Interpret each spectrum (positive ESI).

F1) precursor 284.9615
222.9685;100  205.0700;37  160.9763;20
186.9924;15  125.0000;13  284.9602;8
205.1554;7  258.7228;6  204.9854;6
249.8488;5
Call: Best structure, with high confidence: Tris(2-chloroethyl) phosphate, O=P(OCCCl)(OCCCl)OCCCl (C6H12Cl3O4P, [M+H]+). Class: Organic phosphoric acids and derivatives. RT 476 s.
Structure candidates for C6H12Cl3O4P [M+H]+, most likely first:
Tris(2-chloroethyl) phosphate, O=P(OCCCl)(OCCCl)OCCCl, p=0.90
something else, p=0.10

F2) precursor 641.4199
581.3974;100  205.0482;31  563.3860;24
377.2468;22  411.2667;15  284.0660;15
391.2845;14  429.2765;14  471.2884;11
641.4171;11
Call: Ion formula C42H57O5+; adduct and structure open. Class: Prenol lipids. RT 1373 s.
Fragment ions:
377.2468 C26H33O2+
391.2845 C24H39O4+
471.2884 C32H39O3+ loss of C10H18O2
581.3974 C40H53O3+ loss of C2H4O2
641.4171 precursor
Structure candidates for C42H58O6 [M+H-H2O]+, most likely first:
Fucoxanthin, CC(=O)OC1CC(C)(C)C(=C=CC(C)=CC=CC(C)=CC=CC=C(C)C=CC=C(C)C(=O)CC23OC2(C)CC(O)CC3(C)C)C(C)(O)C1, p=0.17
something else, p=0.83

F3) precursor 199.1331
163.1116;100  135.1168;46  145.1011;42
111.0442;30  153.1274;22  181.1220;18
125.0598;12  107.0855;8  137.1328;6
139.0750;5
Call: Ion formula C11H19O3+; adduct and structure open. RT 383 s.
Fragment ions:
107.0855 C8H11+ loss of C3H8O3
111.0442 C6H7O2+ loss of C5H12O
125.0598 C7H9O2+ loss of C4H10O
135.1168 C10H15+ loss of CH2O2 + H2O
137.1328 C10H17+ loss of CH2O3
139.0750 C8H11O2+ loss of C3H8O
145.1011 C11H13+ loss of 3 H2O
153.1274 C10H17O+ loss of CH2O2
163.1116 C11H15O+ loss of 2 H2O
181.1220 C11H17O2+ loss of H2O

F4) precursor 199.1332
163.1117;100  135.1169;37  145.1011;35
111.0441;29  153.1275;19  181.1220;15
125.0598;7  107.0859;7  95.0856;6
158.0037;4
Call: Ion formula C11H19O3+; adduct and structure open. RT 380 s.
Fragment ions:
95.0856 C7H11+ loss of C4H8O3
107.0859 C8H11+ loss of C3H8O3
111.0441 C6H7O2+ loss of C5H12O
125.0598 C7H9O2+ loss of C4H10O
135.1169 C10H15+ loss of CH2O2 + H2O
145.1011 C11H13+ loss of 3 H2O
153.1275 C10H17O+ loss of CH2O2
163.1117 C11H15O+ loss of 2 H2O
181.1220 C11H17O2+ loss of H2O

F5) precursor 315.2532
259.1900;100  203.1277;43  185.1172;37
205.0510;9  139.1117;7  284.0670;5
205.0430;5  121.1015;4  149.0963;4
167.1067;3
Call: [M+H]+ of C18H34O4. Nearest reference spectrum Dibutyl sebacate, CCCCOC(=O)CCCCCCCCC(=O)OCCCC; the fit is partial, so an isomer is as likely. (Lipids and lipid-like molecules > Fatty Acyls). RT 1396 s.
Fragment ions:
121.1015 C9H13+ loss of C9H22O4
139.1117 C9H15O+ loss of C9H20O3
149.0963 C10H13O+ loss of C8H22O3
167.1067 C10H15O2+ loss of C8H20O2
185.1172 C10H17O3+ loss of C8H18O
203.1277 C10H19O4+ loss of C8H16
259.1900 C14H27O4+ loss of C4H8

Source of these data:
Organism or sample type: Chrysotila carterae
Mass spectrometer: LTQ Orbitrap
Strain: CCAP 961-1
Material: microalgal culture extract
Extract: ethyl acetate
Project: Exploring the Chemical Space of Seaweeds and Microalgae Using Comparative Metabolomics
Repository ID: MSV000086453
